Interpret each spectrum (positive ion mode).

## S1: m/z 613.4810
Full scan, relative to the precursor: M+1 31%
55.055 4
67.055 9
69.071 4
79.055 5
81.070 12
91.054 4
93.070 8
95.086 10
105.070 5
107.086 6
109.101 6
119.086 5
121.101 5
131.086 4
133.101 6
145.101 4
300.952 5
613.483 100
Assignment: C39H65O5+; most likely C39H64O5 as [M+H]+. No structure assigned. Confidence 0.95. tR 11.1 min. Collision energy 40.
Assigned peaks: 55.055 C4H7+ | 67.055 C5H7+ | 69.071 C5H9+ | 79.055 C6H7+ | 81.070 C6H9+ | 91.054 C7H7+ | 93.070 C7H9+ | 95.086 C7H11+ | 105.070 C8H9+ | 107.086 C8H11+ | 109.101 C8H13+ | 119.086 C9H11+ | 121.101 C9H13+ | 131.086 C10H11+ | 133.101 C10H13+ | 145.101 C11H13+ | 613.483 C39H65O5+ (precursor)

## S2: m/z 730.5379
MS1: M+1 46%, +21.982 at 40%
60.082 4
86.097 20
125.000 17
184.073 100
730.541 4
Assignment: [M+H]+ of PC 32:2, C40H76NO8P (rule-based lipid annotation). tR 11.3 min. Collision energy 40.
Assigned peaks: 86.097 C5H12N+ | 125.000 C2H6O4P+ | 184.073 C5H15NO4P+ | 730.541 C40H77NO8P+ (precursor)

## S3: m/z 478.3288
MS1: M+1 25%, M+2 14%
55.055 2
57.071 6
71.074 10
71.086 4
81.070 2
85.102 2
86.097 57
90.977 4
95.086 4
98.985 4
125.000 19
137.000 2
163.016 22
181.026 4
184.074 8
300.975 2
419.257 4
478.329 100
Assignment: [M+H-H2O]+ of LPC 16:0, C24H50NO7P. Confidence 0.93. tR 11.3 min. Collision energy 40.
Assigned peaks: 57.071 C4H9+ | 71.086 C5H11+ | 85.102 C6H13+ | 86.097 C5H12N+ | 95.086 C7H11+ | 98.985 H4O4P+ | 125.000 C2H6O4P+ | 163.016 C5H8O4P+ | 181.026 C5H10O5P+ | 184.074 C5H15NO4P+ | 419.257 C21H40O6P+ (C3H9N lost) | 478.329 C24H49NO6P+ (precursor)

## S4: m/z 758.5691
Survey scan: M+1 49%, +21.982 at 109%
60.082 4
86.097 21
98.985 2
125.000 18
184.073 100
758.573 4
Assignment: Lipid: PC 34:2 (C42H80NO8P, [M+H]+). tR 11.2 min. Collision energy 40.
Assigned peaks: 86.097 C5H12N+ | 125.000 C2H6O4P+ | 184.073 C5H15NO4P+ | 758.573 C42H81NO8P+ (precursor)

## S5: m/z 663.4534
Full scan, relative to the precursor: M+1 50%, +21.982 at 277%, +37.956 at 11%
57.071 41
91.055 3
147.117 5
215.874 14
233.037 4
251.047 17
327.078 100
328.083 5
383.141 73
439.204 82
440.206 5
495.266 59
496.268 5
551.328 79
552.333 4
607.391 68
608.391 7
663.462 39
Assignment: Level 3: C42H63O4P | [M+H]+ | Tris(2,4-di-tert-butylphenyl)phosphate or isomer | CC(C)(C)c1ccc(OP(=O)(Oc2ccc(C(C)(C)C)cc2C(C)(C)C)Oc2ccc(C(C)(C)C)cc2C(C)(C)C)c(C(C)(C)C)c1. tR 11.1 min. Collision energy 40.
Assigned peaks: 327.078 C18H16O4P+ | 383.141 C22H24O4P+ | 439.204 C26H32O4P+ | 495.266 C30H40O4P+ | 551.328 C34H48O4P+ | 607.391 C38H56O4P+ (C4H8 lost) | 663.462 C42H64O4P+ (precursor)

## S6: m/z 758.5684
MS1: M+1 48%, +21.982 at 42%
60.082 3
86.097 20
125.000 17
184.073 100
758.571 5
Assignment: Level 3: PC 34:2 | C42H80NO8P | [M+H]+. Sum composition; the individual chains are not resolved. tR 11.3 min. Collision energy 40.
Assigned peaks: 86.097 C5H12N+ | 125.000 C2H6O4P+ | 184.073 C5H15NO4P+ | 758.571 C42H81NO8P+ (precursor)

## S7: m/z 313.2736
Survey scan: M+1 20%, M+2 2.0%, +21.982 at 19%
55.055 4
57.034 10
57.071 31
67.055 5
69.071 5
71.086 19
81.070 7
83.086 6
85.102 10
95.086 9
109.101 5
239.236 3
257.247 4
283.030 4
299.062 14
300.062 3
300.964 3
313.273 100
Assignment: Composition C19H37O3+; not identified further. Likely class: Glycerolipids. Possibly formed in the source. Confidence 1.00. tR 11.1 min. Collision energy 40.
Assigned peaks: 55.055 C4H7+ | 57.034 C3H5O+ | 57.071 C4H9+ | 67.055 C5H7+ | 69.071 C5H9+ | 71.086 C5H11+ | 81.070 C6H9+ | 83.086 C6H11+ | 85.102 C6H13+ | 95.086 C7H11+ | 109.101 C8H13+ | 257.247 C16H33O2+ (C3H4O lost) | 313.273 C19H37O3+ (precursor)

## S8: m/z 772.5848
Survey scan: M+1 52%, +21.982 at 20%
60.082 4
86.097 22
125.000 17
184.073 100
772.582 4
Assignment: Composition C43H83NO8P+; not identified further. Likely class: Glycerophospholipids. Confidence 0.99. tR 11.3 min. Collision energy 40.
Assigned peaks: 86.097 C5H12N+ | 125.000 C2H6O4P+ | 184.073 C5H15NO4P+ | 772.582 C43H83NO8P+ (precursor)

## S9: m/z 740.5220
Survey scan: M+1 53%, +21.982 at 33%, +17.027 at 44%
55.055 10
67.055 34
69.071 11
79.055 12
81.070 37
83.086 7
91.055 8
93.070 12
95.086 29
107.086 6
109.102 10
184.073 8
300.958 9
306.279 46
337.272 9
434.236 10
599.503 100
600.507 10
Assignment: Composition C41H75NO8P+; not identified further. Confidence 0.99. tR 11.2 min. Collision energy 40.
Assigned peaks: 55.055 C4H7+ | 67.055 C5H7+ | 69.071 C5H9+ | 79.055 C6H7+ | 81.070 C6H9+ | 83.086 C6H11+ | 91.055 C7H7+ | 93.070 C7H9+ | 95.086 C7H11+ | 107.086 C8H11+ | 109.102 C8H13+ | 184.073 C5H15NO4P+ | 306.279 C20H36NO+ | 599.503 C39H67O4+

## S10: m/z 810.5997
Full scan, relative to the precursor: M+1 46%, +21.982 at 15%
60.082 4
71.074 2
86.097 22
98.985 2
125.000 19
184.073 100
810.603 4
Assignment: Level 3: PC 38:4 | C46H84NO8P | [M+H]+. tR 11.2 min. Collision energy 40.
Assigned peaks: 60.082 C3H10N+ | 86.097 C5H12N+ | 125.000 C2H6O4P+ | 184.073 C5H15NO4P+ | 810.603 C46H85NO8P+ (precursor)

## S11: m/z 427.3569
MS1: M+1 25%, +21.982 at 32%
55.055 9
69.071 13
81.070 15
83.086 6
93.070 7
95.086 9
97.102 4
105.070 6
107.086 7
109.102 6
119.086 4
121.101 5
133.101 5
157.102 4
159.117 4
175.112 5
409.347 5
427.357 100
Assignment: Composition C29H47O2+; not identified further. Confidence 1.00. tR 11.3 min. Collision energy 40.
Assigned peaks: 55.055 C4H7+ | 69.071 C5H9+ | 81.070 C6H9+ | 83.086 C6H11+ | 93.070 C7H9+ | 95.086 C7H11+ | 97.102 C7H13+ | 105.070 C8H9+ | 107.086 C8H11+ | 109.102 C8H13+ | 119.086 C9H11+ | 121.101 C9H13+ | 133.101 C10H13+ | 157.102 C12H13+ | 159.117 C12H15+ | 175.112 C12H15O+ | 409.347 C29H45O+ (H2O lost) | 427.357 C29H47O2+ (precursor)

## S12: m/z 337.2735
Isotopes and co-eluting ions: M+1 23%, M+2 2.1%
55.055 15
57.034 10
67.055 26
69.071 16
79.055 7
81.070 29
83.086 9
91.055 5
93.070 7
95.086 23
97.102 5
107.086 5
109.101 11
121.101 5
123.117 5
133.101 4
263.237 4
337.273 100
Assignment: Composition C21H37O3+; not identified further. Possibly formed in the source. Confidence 1.00. tR 11.2 min. Collision energy 40.
Assigned peaks: 55.055 C4H7+ | 57.034 C3H5O+ | 67.055 C5H7+ | 69.071 C5H9+ | 79.055 C6H7+ | 81.070 C6H9+ | 83.086 C6H11+ | 91.055 C7H7+ | 93.070 C7H9+ | 95.086 C7H11+ | 97.102 C7H13+ | 107.086 C8H11+ | 109.101 C8H13+ | 121.101 C9H13+ | 123.117 C9H15+ | 133.101 C10H13+ | 263.237 C18H31O+ (C3H6O2 lost) | 337.273 C21H37O3+ (precursor)

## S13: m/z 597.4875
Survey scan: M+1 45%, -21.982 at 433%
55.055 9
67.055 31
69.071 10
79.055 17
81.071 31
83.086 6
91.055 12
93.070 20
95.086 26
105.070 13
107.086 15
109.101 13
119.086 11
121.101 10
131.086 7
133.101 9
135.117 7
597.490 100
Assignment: Composition C39H65O4+; not identified further. This ion alone may not settle the call. Confidence 0.94. tR 11.1 min. Collision energy 40.
Assigned peaks: 55.055 C4H7+ | 67.055 C5H7+ | 69.071 C5H9+ | 79.055 C6H7+ | 81.071 C6H9+ | 83.086 C6H11+ | 91.055 C7H7+ | 93.070 C7H9+ | 95.086 C7H11+ | 105.070 C8H9+ | 107.086 C8H11+ | 109.101 C8H13+ | 119.086 C9H11+ | 121.101 C9H13+ | 131.086 C10H11+ | 133.101 C10H13+ | 135.117 C10H15+ | 597.490 C39H65O4+ (precursor)

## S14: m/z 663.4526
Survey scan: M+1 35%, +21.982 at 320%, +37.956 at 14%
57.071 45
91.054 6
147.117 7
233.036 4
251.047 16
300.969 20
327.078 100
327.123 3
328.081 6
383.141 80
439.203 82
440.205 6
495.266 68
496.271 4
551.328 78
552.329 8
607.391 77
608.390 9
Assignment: [M+H]+ of C42H63O4P. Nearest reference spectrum Tris(2,4-di-tert-butylphenyl)phosphate, CC(C)(C)c1ccc(OP(=O)(Oc2ccc(C(C)(C)C)cc2C(C)(C)C)Oc2ccc(C(C)(C)C)cc2C(C)(C)C)c(C(C)(C)C)c1; the fit is partial, so an isomer is as likely. tR 11.3 min. Collision energy 40.
Assigned peaks: 327.078 C18H16O4P+ | 383.141 C22H24O4P+ | 439.203 C26H32O4P+ | 495.266 C30H40O4P+ | 551.328 C34H48O4P+ | 607.391 C38H56O4P+ (C4H8 lost)

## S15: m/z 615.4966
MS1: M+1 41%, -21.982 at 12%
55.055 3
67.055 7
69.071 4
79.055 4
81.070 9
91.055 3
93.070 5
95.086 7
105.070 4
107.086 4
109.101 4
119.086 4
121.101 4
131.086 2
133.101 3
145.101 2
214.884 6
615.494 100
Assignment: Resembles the [M+H]+ spectrum of DG 36:6 (m/z 613.4827); the precursor differs by +H2. That gives C39H66O5 ([M+H]+). Suggests two more hydrogens (a reduced form). Treat the relationship as a lead only. tR 11.1 min. Collision energy 40.
Assigned peaks: 55.055 C4H7+ | 67.055 C5H7+ | 69.071 C5H9+ | 79.055 C6H7+ | 81.070 C6H9+ | 91.055 C7H7+ | 93.070 C7H9+ | 95.086 C7H11+ | 105.070 C8H9+ | 107.086 C8H11+ | 109.101 C8H13+ | 119.086 C9H11+ | 121.101 C9H13+ | 131.086 C10H11+ | 133.101 C10H13+ | 145.101 C11H13+ | 615.494 C39H67O5+ (precursor)

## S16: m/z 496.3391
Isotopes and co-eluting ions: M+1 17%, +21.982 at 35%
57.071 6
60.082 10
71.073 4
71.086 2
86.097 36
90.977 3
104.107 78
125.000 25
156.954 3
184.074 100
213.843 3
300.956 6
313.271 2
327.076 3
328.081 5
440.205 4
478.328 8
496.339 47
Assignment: Fragments are those of a lysophosphatidylcholine. Mass fits LPC 16:0, C24H50NO7P, as [M+H]+. tR 11.3 min. Collision energy 40.
Assigned peaks: 57.071 C4H9+ | 60.082 C3H10N+ | 86.097 C5H12N+ | 104.107 C5H14NO+ | 125.000 C2H6O4P+ | 184.074 C5H15NO4P+ | 496.339 C24H51NO7P+ (precursor)

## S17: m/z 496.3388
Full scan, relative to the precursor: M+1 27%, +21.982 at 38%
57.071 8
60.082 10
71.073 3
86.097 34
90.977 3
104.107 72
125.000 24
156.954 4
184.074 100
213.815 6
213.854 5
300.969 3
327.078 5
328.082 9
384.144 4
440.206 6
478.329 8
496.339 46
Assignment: Level 3: LPC 16:0 | C24H50NO7P | [M+H]+. tR 11.2 min. Collision energy 40.
Assigned peaks: 57.071 C4H9+ | 60.082 C3H10N+ | 86.097 C5H12N+ | 104.107 C5H14NO+ | 125.000 C2H6O4P+ | 184.074 C5H15NO4P+ | 478.329 C24H49NO6P+ (H2O lost) | 496.339 C24H51NO7P+ (precursor)

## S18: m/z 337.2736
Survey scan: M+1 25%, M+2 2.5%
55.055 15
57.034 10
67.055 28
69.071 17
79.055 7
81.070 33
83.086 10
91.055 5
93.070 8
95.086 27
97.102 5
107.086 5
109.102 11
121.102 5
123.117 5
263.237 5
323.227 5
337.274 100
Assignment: Composition C21H37O3+; not identified further. Possibly formed in the source. Confidence 1.00. tR 11.3 min. Collision energy 40.
Assigned peaks: 55.055 C4H7+ | 57.034 C3H5O+ | 67.055 C5H7+ | 69.071 C5H9+ | 79.055 C6H7+ | 81.070 C6H9+ | 83.086 C6H11+ | 91.055 C7H7+ | 93.070 C7H9+ | 95.086 C7H11+ | 97.102 C7H13+ | 107.086 C8H11+ | 109.102 C8H13+ | 121.102 C9H13+ | 123.117 C9H15+ | 263.237 C18H31O+ (C3H6O2 lost) | 337.274 C21H37O3+ (precursor)

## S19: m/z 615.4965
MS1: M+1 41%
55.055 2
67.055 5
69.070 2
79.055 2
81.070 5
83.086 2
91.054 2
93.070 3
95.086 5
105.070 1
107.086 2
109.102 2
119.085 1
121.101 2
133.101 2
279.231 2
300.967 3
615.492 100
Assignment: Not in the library, but it fragments like DG 36:6 offset by +2.0157 = +H2. So [M+H]+ of C39H66O5. Suggests two more hydrogens (a reduced form). Treat the relationship as a lead only. tR 11.3 min. Collision energy 40.
Assigned peaks: 55.055 C4H7+ | 67.055 C5H7+ | 69.070 C5H9+ | 79.055 C6H7+ | 81.070 C6H9+ | 83.086 C6H11+ | 91.054 C7H7+ | 93.070 C7H9+ | 95.086 C7H11+ | 105.070 C8H9+ | 107.086 C8H11+ | 109.102 C8H13+ | 119.085 C9H11+ | 121.101 C9H13+ | 133.101 C10H13+

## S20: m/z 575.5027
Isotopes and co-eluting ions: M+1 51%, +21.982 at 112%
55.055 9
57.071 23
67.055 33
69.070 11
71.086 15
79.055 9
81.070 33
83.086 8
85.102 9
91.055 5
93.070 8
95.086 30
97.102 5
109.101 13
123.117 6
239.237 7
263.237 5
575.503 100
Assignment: Composition C37H67O4+; not identified further. Confidence 1.00. tR 11.4 min. Collision energy 40.
Assigned peaks: 55.055 C4H7+ | 57.071 C4H9+ | 67.055 C5H7+ | 69.070 C5H9+ | 71.086 C5H11+ | 79.055 C6H7+ | 81.070 C6H9+ | 83.086 C6H11+ | 85.102 C6H13+ | 91.055 C7H7+ | 93.070 C7H9+ | 95.086 C7H11+ | 97.102 C7H13+ | 109.101 C8H13+ | 123.117 C9H15+ | 239.237 C16H31O+ | 263.237 C18H31O+ | 575.503 C37H67O4+ (precursor)

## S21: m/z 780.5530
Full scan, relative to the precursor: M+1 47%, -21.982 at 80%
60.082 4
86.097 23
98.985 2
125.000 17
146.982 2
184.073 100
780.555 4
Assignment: C44H79NO8P+; most likely C44H78NO8P as [M+H]+. No structure assigned. Confidence 0.98. tR 11.1 min. Collision energy 40.
Assigned peaks: 86.097 C5H12N+ | 125.000 C2H6O4P+ | 184.073 C5H15NO4P+ | 780.555 C44H79NO8P+ (precursor)

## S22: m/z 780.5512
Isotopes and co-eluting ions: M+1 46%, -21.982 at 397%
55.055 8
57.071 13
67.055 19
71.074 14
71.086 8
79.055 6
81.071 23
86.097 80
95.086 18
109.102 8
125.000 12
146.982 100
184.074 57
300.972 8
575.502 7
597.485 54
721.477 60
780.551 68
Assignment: Composition C42H80NNaO8P+; not identified further. Likely class: Glycerophospholipids. This ion alone may not settle the call. Confidence 0.98. tR 11.3 min. Collision energy 40.
Assigned peaks: 55.055 C4H7+ | 57.071 C4H9+ | 67.055 C5H7+ | 71.086 C5H11+ | 79.055 C6H7+ | 81.071 C6H9+ | 86.097 C5H12N+ | 95.086 C7H11+ | 109.102 C8H13+ | 146.982 C2H5NaO4P+ | 575.502 C35H68NaO4+ | 721.477 C39H71NaO8P+ (C3H9N lost) | 780.551 C42H80NNaO8P+ (precursor)

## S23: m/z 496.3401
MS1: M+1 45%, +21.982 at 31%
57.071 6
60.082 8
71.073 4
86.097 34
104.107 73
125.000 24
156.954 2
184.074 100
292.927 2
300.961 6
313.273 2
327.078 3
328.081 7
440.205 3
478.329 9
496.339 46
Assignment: [M+H]+ of LPC 16:0, C24H50NO7P (rule-based lipid annotation). The spectrum gives chain length, not branching or attachment site. tR 11.2 min. Collision energy 40.
Assigned peaks: 57.071 C4H9+ | 60.082 C3H10N+ | 86.097 C5H12N+ | 104.107 C5H14NO+ | 125.000 C2H6O4P+ | 184.074 C5H15NO4P+ | 478.329 C24H49NO6P+ (H2O lost) | 496.339 C24H51NO7P+ (precursor)

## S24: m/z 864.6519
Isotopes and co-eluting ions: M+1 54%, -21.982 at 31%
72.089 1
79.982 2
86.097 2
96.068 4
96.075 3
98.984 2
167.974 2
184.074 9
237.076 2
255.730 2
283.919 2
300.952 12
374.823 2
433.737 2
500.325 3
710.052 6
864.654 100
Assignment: [M+H]+ of PC 42:5, C50H90NO8P (rule-based lipid annotation). tR 11.1 min. Collision energy 40.
Assigned peaks: 86.097 C5H12N+ | 98.984 H4O4P+ | 184.074 C5H15NO4P+ | 237.076 C12H13O5+ | 864.654 C50H91NO8P+ (precursor)

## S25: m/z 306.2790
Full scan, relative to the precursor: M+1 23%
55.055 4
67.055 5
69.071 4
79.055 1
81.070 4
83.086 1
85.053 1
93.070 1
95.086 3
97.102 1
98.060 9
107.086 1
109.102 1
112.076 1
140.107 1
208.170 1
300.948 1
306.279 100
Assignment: Composition C20H36NO+; not identified further. Confidence 0.99. tR 11.2 min. Collision energy 40.
Assigned peaks: 55.055 C4H7+ | 67.055 C5H7+ | 69.071 C5H9+ | 79.055 C6H7+ | 81.070 C6H9+ | 83.086 C6H11+ | 93.070 C7H9+ | 95.086 C7H11+ | 97.102 C7H13+ | 98.060 C5H8NO+ | 107.086 C8H11+ | 109.102 C8H13+ | 112.076 C6H10NO+ | 140.107 C8H14NO+ | 208.170 C13H22NO+ (C7H14 lost) | 306.279 C20H36NO+ (precursor)

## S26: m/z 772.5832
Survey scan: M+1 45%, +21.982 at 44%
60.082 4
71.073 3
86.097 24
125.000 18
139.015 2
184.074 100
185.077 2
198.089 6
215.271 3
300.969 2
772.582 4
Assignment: Composition C43H83NO8P+; not identified further. Confidence 0.99. tR 11.4 min. Collision energy 40.
Assigned peaks: 60.082 C3H10N+ | 86.097 C5H12N+ | 125.000 C2H6O4P+ | 184.074 C5H15NO4P+ | 198.089 C6H17NO4P+ | 772.582 C43H83NO8P+ (precursor)

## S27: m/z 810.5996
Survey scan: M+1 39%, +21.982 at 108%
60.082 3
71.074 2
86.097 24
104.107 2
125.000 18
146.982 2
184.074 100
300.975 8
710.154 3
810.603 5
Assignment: C46H85NO8P+; most likely C46H84NO8P as [M+H]+. No structure assigned. Confidence 0.94. tR 11.4 min. Collision energy 40.
Assigned peaks: 86.097 C5H12N+ | 125.000 C2H6O4P+ | 184.074 C5H15NO4P+ | 810.603 C46H85NO8P+ (precursor)

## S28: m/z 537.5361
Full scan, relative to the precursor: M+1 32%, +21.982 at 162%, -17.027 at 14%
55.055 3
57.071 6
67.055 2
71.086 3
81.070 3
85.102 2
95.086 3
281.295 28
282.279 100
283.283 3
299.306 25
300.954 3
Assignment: C34H69N2O2+; most likely C34H68N2O2 as [M+H]+. No structure assigned. Confidence 0.96. tR 11.3 min. Collision energy 40.
Structure candidates for C34H68N2O2 [M+H]+, most likely first: N-[2-(hexadecanoylamino)ethyl]hexadecanamide, CCCCCCCCCCCCCCCC(=O)NCCNC(=O)CCCCCCCCCCCCCCC 0.60 | 2-hexyl-N-[2-(2-hexyldecanoylamino)ethyl]decanamide, CCCCCCCCC(CCCCCC)C(=O)NCCNC(=O)C(CCCCCC)CCCCCCCC 0.04 | none of these 0.36
Assigned peaks: 57.071 C4H9+ | 281.295 C18H37N2+ | 282.279 C18H36NO+ | 299.306 C18H39N2O+

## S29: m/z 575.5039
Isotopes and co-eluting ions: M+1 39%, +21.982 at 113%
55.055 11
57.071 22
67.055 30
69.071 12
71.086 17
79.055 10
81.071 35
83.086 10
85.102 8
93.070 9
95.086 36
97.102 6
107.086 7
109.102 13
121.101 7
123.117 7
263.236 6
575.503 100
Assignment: Composition C37H67O4+; not identified further. Confidence 1.00. tR 11.2 min. Collision energy 40.
Assigned peaks: 55.055 C4H7+ | 57.071 C4H9+ | 67.055 C5H7+ | 69.071 C5H9+ | 71.086 C5H11+ | 79.055 C6H7+ | 81.071 C6H9+ | 83.086 C6H11+ | 85.102 C6H13+ | 93.070 C7H9+ | 95.086 C7H11+ | 97.102 C7H13+ | 107.086 C8H11+ | 109.102 C8H13+ | 121.101 C9H13+ | 123.117 C9H15+ | 575.503 C37H67O4+ (precursor)

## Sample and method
Source: Triticum aestivum
Mass spectrometer: Thermo Q Exactive HF-X Orbitrap
Run details: extract: 80% methanol; method: positive polarity, C18; material: grain; strain: Zhengmai 7698; sample source: wheat grains; chromatography: Reversed phase; Thermo Hypersil GOLD C18 (100 x 2.1mm, 1.9um)
Study: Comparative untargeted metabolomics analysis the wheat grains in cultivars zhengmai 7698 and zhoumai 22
